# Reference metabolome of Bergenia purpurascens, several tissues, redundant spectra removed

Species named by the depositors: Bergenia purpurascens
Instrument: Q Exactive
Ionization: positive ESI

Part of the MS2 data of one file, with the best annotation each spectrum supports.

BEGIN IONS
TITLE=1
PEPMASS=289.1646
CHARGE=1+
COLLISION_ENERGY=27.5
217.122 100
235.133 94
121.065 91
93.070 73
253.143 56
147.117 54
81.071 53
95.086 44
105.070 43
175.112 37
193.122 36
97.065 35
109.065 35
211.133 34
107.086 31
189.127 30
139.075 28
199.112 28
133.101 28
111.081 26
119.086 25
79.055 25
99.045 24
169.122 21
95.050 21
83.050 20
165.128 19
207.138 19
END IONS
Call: Ion C14H25O6+, likely [M+H]+ of C14H24O6; structure open. Confidence 0.98.
Candidates for C14H24O6 [M+H]+, with the chance of each: 0.30 3,10-dihydroxy-4,9-dimethyldodec-6-enedioic acid, CC(CC=CCC(C)C(O)CC(=O)O)C(O)CC(=O)O; 0.70 something else

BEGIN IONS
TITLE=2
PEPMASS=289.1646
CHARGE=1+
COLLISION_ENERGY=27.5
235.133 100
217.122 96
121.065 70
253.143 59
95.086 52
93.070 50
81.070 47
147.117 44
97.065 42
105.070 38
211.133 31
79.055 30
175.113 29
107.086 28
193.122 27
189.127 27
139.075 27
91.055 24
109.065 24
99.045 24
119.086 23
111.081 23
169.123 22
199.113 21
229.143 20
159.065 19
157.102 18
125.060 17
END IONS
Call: Main product ions: 253.143 C14H21O4+, 235.133 C14H19O3+, 217.122 C14H17O2+, 121.065 C8H9O+. Ion C14H25O6+, likely [M+H]+ of C14H24O6; structure open. Confidence 0.97.
Candidates for C14H24O6 [M+H]+, with the chance of each: 0.30 3,10-dihydroxy-4,9-dimethyldodec-6-enedioic acid, CC(CC=CCC(C)C(O)CC(=O)O)C(O)CC(=O)O; 0.70 something else

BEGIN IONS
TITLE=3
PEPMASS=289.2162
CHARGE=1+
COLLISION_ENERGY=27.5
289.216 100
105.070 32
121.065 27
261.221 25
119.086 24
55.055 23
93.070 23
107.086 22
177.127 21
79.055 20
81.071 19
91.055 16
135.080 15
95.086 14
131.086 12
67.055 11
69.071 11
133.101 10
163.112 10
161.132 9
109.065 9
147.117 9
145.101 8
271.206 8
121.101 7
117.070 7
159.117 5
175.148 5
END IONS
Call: Fragments: 261.221 C18H29O+, 121.065 C8H9O+, 119.086 C9H11+, 105.070 C8H9+, 93.070 C7H9+, 55.055 C4H7+. Ion formula C19H29O2+; adduct and structure open. Confidence 1.00.

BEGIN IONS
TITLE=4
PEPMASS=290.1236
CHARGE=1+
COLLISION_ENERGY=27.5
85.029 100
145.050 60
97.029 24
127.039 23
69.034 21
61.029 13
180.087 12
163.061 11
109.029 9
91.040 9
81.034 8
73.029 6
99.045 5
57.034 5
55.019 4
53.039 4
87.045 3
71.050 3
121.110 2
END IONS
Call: Ion C12H20NO7+, likely [M+NH4]+ of C12H16O7; structure open. Confidence 1.00.
Candidates for C12H16O7 [M+NH4]+, with the chance of each: 0.09 Arbutin, OCC1OC(Oc2ccc(O)cc2)C(O)C(O)C1O; 0.03 Pyrocatechol monoglucoside, OCC1OC(Oc2ccccc2O)C(O)C(O)C1O; 0.88 something else

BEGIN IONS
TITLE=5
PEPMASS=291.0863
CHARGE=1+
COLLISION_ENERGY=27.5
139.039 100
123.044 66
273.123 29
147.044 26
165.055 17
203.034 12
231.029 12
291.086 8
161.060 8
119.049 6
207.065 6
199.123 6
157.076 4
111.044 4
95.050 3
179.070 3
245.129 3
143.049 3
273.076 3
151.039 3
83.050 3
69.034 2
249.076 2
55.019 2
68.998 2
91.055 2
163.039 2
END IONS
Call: C15H14O6, seen as [M+H]+. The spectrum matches epicatechin, Oc1cc(O)c2c(c1)OC(c1ccc(O)c(O)c1)C(O)C2 (MSI level 2). The spectrum does not separate it from 3`,4,4`,5,7-Pentahydroxyflavan (Oc1cc(O)c2c(c1)OC(c1ccc(O)c(O)c1)CC2O). (Phenylpropanoids and polyketides / Flavonoids)

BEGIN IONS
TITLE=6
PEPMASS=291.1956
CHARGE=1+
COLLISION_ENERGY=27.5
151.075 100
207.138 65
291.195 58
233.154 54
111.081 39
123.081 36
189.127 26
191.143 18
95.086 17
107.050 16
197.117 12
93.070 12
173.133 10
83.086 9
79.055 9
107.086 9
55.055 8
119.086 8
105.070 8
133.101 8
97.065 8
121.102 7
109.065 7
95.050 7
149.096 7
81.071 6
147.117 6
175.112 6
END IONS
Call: Fragment formulas: 207.138 C13H19O2+, 151.075 C9H11O2+. Ion formula C18H27O3+; adduct and structure open. Confidence 0.99.

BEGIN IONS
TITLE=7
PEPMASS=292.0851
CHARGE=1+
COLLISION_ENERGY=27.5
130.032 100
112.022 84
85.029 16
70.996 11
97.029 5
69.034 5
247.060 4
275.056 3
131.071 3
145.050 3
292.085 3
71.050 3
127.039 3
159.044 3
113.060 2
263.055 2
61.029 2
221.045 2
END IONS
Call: Ion C11H18NO6S+, likely [M+H]+ of C11H17NO6S; structure open. Confidence 0.96.
Candidates for C11H17NO6S [M+H]+, with the chance of each: 0.14 Cc1nc(COC2OC(CO)C(O)C(O)C2O)cs1 (in silico); 0.86 something else

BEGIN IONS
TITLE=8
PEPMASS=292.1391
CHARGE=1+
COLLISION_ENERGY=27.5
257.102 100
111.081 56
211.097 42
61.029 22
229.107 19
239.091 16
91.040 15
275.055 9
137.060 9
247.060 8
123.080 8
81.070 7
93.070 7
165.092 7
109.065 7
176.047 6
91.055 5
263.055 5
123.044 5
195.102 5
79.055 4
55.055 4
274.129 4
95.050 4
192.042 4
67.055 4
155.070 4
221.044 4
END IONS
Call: Ion C12H22NO7+, likely [M+NH4]+ of C12H18O7; structure open. Confidence 0.98.

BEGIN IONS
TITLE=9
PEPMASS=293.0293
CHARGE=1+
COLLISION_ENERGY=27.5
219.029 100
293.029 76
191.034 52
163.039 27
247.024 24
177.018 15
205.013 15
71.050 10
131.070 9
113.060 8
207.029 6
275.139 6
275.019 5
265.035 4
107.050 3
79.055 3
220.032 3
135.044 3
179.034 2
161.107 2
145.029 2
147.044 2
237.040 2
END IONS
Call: Main product ions: 247.024 C12H7O6+, 219.029 C11H7O5+, 191.034 C10H7O4+, 163.039 C9H7O3+. Ion formula C13H9O8+; adduct and structure open. Confidence 0.98.

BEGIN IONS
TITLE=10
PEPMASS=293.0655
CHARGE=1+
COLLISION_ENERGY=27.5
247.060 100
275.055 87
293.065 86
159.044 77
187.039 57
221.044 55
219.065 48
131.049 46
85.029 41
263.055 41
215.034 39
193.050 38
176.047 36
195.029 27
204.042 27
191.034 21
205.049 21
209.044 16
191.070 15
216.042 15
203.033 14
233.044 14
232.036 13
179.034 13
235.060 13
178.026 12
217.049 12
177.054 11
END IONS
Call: Main product ions: 275.055 C14H11O6+, 247.060 C13H11O5+, 159.044 C10H7O2+. Ion formula C14H13O7+; adduct and structure open. Confidence 1.00.

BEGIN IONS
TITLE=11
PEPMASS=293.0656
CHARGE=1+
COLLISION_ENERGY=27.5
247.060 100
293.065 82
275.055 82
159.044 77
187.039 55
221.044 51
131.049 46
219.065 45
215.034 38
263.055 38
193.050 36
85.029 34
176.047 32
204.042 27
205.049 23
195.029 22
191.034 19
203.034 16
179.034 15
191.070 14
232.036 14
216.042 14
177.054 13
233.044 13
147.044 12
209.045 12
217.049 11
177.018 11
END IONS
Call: Peaks explained: 275.055 C14H11O6+, 247.060 C13H11O5+, 187.039 C11H7O3+, 159.044 C10H7O2+. Ion formula C14H13O7+; adduct and structure open. Confidence 1.00.

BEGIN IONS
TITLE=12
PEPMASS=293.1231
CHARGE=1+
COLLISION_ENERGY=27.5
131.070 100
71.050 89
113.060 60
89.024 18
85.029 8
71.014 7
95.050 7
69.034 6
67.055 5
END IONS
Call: Assigned ions: 131.070 C6H11O3+, 113.060 C6H9O2+, 71.050 C4H7O+. Ion formula C12H21O8+; adduct and structure open. Confidence 1.00.
Candidates, with the chance of each: 0.07 Parasorboside, CC1CC(OC2OC(CO)C(O)C(O)C2O)CC(=O)O1 as [M+H]+; 0.04 CC(CC(O)CC(=O)O)OC1OC(CO)C(O)C(O)C1O as [M+H-H2O]+; 0.89 something else

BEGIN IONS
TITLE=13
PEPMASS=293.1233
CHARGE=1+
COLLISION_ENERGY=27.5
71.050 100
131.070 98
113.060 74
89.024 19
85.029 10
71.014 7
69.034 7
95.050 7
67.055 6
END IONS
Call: Ion formula C12H21O8+; adduct and structure open. Confidence 1.00.
Candidates, with the chance of each: 0.07 Parasorboside, CC1CC(OC2OC(CO)C(O)C(O)C2O)CC(=O)O1 as [M+H]+; 0.04 CC(CC(O)CC(=O)O)OC1OC(CO)C(O)C(O)C1O as [M+H-H2O]+; 0.89 something else

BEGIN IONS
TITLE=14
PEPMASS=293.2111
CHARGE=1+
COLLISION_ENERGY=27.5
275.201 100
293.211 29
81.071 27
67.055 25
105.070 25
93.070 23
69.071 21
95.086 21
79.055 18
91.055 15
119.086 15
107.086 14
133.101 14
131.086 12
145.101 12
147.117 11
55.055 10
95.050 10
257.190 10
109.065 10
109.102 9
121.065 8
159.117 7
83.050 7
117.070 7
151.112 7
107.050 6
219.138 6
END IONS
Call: Assigned ions: 275.201 C18H27O2+, 81.071 C6H9+, 67.055 C5H7+. Ion C18H29O3+, likely [M+H]+ of C18H28O3; structure open. Likely class: Fatty Acyls. Confidence 0.82.

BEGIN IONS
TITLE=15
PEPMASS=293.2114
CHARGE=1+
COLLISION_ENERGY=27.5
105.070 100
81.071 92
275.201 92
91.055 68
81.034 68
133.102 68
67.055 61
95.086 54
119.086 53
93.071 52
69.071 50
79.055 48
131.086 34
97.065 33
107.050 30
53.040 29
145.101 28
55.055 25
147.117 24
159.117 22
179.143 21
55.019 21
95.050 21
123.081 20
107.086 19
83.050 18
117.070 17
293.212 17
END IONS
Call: Ion formula C18H29O3+; adduct and structure open. Likely class: Fatty Acyls. Confidence 1.00.

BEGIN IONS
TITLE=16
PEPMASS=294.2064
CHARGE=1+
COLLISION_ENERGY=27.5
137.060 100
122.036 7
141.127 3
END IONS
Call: Ion formula C17H28NO3+; adduct and structure open. Likely class: Phenols. Confidence 1.00.

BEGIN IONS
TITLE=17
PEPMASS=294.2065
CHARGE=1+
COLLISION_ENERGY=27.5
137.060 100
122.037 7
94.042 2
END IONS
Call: Ion formula C17H28NO3+; adduct and structure open. Likely class: Phenols. Confidence 1.00.

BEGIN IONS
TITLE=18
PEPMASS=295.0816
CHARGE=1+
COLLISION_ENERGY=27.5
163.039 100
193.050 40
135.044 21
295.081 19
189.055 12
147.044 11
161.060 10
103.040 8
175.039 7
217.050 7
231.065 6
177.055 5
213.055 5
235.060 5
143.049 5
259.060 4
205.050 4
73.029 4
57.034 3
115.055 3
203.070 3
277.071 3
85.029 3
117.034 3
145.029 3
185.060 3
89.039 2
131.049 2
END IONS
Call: Ion formula C14H15O7+; adduct and structure open. Confidence 1.00.

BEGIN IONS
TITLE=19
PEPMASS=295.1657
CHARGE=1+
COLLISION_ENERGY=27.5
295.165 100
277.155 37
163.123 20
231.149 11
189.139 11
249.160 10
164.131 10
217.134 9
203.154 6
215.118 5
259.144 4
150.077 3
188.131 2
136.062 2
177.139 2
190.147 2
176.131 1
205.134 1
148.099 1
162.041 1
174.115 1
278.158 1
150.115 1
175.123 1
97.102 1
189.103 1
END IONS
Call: Fragments: 277.155 C15H21N2O3+, 231.149 C14H19N2O+, 189.139 C12H17N2+, 163.123 C10H15N2+. Ion C15H23N2O4+, likely [M+H]+ of C15H22N2O4; structure open. Confidence 0.83.

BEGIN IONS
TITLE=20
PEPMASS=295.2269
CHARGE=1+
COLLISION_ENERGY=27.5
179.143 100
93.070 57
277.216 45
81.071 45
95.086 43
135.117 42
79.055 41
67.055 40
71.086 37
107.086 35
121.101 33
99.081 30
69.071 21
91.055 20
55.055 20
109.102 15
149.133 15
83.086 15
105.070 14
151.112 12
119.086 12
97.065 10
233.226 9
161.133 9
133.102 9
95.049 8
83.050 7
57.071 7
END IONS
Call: Ion C18H31O3+, likely [M+H]+ of C18H30O3; structure open. Confidence 0.91.

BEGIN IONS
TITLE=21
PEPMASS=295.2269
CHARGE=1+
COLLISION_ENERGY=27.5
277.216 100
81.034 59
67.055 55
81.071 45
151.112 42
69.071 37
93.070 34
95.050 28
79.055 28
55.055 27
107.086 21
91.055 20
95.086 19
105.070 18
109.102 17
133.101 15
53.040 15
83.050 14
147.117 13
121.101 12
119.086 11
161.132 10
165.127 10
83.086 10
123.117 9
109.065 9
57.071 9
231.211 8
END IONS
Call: Ion formula C18H31O3+; adduct and structure open. Confidence 1.00.

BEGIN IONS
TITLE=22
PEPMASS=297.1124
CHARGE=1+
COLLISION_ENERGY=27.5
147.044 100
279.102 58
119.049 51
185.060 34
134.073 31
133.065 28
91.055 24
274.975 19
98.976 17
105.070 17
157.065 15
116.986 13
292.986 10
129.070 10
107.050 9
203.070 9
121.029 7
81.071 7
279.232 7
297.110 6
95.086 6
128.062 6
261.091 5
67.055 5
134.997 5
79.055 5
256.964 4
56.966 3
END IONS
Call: Ion formula C18H17O4+; adduct and structure open. Confidence 1.00.
